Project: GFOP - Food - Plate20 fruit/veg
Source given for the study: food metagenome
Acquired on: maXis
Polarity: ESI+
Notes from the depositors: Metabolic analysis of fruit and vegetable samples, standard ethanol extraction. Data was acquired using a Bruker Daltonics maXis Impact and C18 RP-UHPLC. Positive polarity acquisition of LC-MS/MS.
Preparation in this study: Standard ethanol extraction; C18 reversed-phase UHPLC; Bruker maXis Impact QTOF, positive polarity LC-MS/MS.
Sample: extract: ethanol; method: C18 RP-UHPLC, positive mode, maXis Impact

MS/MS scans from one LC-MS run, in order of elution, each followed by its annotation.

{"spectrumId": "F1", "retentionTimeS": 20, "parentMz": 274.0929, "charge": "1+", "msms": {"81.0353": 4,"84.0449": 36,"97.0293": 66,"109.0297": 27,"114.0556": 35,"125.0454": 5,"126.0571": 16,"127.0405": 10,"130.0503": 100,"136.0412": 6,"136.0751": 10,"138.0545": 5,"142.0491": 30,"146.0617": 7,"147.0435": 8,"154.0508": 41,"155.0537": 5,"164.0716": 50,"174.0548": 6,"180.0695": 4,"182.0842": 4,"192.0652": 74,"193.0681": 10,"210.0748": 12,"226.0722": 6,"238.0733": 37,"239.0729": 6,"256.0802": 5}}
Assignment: Ion C11H16NO7+, likely [M+H]+ of C11H15NO7; structure open. Confidence 0.75.
Structure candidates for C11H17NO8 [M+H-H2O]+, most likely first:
0.08 O=C(O)C1CCC(=O)N1CC1(O)OCC(O)C(O)C1O
0.07 N-Fructosyl pyroglutamate, O=C(O)C1CCC(=O)N1CC1(O)OC(CO)C(O)C1O
0.85 not listed
Peak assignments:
84.0449 = C4H6NO+
97.0293 = C5H5O2+
109.0297 = C6H5O2+
114.0556 = C5H8NO2+
125.0454 = C3H9O5+
130.0503 = C5H8NO3+
136.0751 = C8H10NO+
138.0545 = C7H8NO2+
147.0435 = C9H7O2+
154.0508 = C7H8NO3+
164.0716 = C9H10NO2+
174.0548 = C10H8NO2+
192.0652 = C10H10NO3+ loss of CH6O4
226.0722 = C10H12NO5+ loss of CH4O2
238.0733 = C11H12NO5+ loss of 2 H2O

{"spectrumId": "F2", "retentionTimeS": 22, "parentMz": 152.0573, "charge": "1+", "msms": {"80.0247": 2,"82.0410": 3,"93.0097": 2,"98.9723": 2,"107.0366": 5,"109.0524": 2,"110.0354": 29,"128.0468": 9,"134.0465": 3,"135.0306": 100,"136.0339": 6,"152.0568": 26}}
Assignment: Putatively guanine (C5H5N5O, [M+H]+): N=c1nc(O)c2nc[nH]c2[nH]1.
Peak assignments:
110.0354 = C4H4N3O+ loss of CH2N2
134.0465 = C5H4N5+ loss of H2O
135.0306 = C5H3N4O+ loss of NH3
152.0568 = C5H6N5O+ precursor

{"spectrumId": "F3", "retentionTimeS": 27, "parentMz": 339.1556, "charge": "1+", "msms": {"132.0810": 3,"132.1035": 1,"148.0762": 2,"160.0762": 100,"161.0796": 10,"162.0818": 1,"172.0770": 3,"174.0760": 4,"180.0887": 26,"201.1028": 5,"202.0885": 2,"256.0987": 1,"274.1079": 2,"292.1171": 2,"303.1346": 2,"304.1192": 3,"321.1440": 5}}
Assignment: Ion C16H23N2O6+, likely [M+H]+ of C16H22N2O6; structure open. Confidence 0.97.
Structure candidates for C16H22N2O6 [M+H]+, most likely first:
0.11 Oc1ccc2[nH]cc(CCNCC3(O)OCC(O)C(O)C3O)c2c1
0.04 OCC1OC(O)C(NCCc2c[nH]c3ccc(O)cc23)C(O)C1O (in silico)
0.04 OCC1OC(NCCc2c[nH]c3ccc(O)cc23)C(O)C(O)C1O (in silico)
0.81 not listed
Peak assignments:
160.0762 = C10H10NO+
180.0887 = C9H12N2O2+•
201.1028 = C12H13N2O+
321.1440 = C16H21N2O5+ loss of H2O

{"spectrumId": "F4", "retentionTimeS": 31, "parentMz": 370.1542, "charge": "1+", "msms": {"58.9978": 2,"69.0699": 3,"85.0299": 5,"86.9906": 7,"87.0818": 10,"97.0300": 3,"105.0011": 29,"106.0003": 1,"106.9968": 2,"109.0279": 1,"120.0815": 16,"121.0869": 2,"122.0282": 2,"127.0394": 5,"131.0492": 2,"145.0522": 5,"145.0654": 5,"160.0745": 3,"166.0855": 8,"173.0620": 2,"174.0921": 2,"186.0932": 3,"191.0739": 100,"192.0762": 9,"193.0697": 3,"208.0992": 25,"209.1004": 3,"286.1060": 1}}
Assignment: Ion C14H28NO8S+, likely [M+H]+ of C14H27NO8S; structure open. Confidence 0.91.
Peak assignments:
86.9906 = C3H3OS+
87.0818 = C5H11O+
105.0011 = C3H5O2S+
120.0815 = C8H10N+
127.0394 = C6H7O3+
145.0654 = C10H9O+
191.0739 = C8H15O3S+

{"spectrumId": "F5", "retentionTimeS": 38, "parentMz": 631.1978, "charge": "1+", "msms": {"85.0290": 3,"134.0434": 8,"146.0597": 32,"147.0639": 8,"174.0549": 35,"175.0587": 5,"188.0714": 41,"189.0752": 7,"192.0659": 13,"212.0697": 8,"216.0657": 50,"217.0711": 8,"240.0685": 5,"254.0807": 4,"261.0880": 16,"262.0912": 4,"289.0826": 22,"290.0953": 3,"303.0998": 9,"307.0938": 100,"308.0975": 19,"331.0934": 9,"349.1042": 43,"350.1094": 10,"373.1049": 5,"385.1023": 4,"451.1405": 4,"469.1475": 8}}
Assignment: Ion C26H35N2O16+, likely [M+H]+ of C26H34N2O16; structure open. Confidence 0.98.
Structure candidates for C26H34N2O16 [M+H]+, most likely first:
0.10 O=C(O)CC(NC(=O)CC1C(=O)N(C2OC(CO)C(OC3OC(CO)C(O)C(O)C3O)C(O)C2O)c2ccccc21)C(=O)O
0.03 O=C(O)CC(NC(=O)Cc1cn(C2OC(CO)C(O)C(O)C2OC2OC(CO)C(O)C(O)C2O)c2cccc(O)c12)C(=O)O (in silico)
0.87 not listed
Peak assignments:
146.0597 = C9H8NO+
174.0549 = C10H8NO2+
188.0714 = C11H10NO2+
192.0659 = C10H10NO3+
216.0657 = C12H10NO3+
261.0880 = C13H13N2O4+
289.0826 = C14H13N2O5+
303.0998 = C15H15N2O5+
307.0938 = C14H15N2O6+
331.0934 = C16H15N2O6+
349.1042 = C16H17N2O7+
373.1049 = C18H17N2O7+
469.1475 = C20H25N2O11+

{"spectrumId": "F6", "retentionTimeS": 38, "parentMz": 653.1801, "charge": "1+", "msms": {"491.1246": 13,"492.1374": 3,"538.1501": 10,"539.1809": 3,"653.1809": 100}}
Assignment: Ion C26H34N2NaO16+, likely [M+Na]+ of C26H34N2O16; structure open. Another ion of the same compound would help confirm this. Confidence 0.92.
Peak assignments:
491.1246 = C17H26NNaO14+•
492.1374 = C19H26NO14+
539.1809 = C25H31O13+
653.1809 = C26H34N2NaO16+ precursor

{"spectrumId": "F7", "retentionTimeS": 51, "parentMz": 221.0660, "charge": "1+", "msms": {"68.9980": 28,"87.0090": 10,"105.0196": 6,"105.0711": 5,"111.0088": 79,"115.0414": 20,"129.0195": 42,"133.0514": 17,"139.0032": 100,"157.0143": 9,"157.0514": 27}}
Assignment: Ion C8H13O7+, likely [M+H]+ of C8H12O7; structure open. Confidence 1.00.
Structure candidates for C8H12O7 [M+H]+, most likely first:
0.40 2-(2-ethoxy-2-oxoethyl)-2-hydroxybutanedioic acid, CCOC(=O)CC(O)(CC(=O)O)C(=O)O
0.04 Citronensauredimethylester, COC(=O)CC(O)(CC(=O)OC)C(=O)O
0.03 3-ethoxycarbonyl-3-hydroxypentanedioic acid, CCOC(=O)C(O)(CC(=O)O)CC(=O)O
0.53 not listed
Peak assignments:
68.9980 = C3HO2+
87.0090 = C3H3O3+
105.0196 = C3H5O4+
111.0088 = C5H3O3+
129.0195 = C5H5O4+ loss of C3H8O3
157.0143 = C6H5O5+ loss of C2H8O2

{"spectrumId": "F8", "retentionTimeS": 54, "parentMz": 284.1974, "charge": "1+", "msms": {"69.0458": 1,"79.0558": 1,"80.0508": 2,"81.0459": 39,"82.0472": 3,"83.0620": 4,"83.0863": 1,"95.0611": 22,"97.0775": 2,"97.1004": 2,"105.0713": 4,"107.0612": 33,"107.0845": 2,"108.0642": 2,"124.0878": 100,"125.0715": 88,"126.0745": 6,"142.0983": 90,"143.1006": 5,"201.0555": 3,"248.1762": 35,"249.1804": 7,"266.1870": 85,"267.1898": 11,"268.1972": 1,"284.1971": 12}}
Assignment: Composition C14H26N3O3+; not identified further. Confidence 1.00.
Peak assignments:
81.0459 = C4H5N2+
95.0611 = C5H7N2+
107.0612 = C6H7N2+
124.0878 = C6H10N3+
125.0715 = C6H9N2O+
142.0983 = C6H12N3O+
248.1762 = C14H22N3O+ loss of 2 H2O
266.1870 = C14H24N3O2+ loss of H2O
284.1971 = C14H26N3O3+ precursor
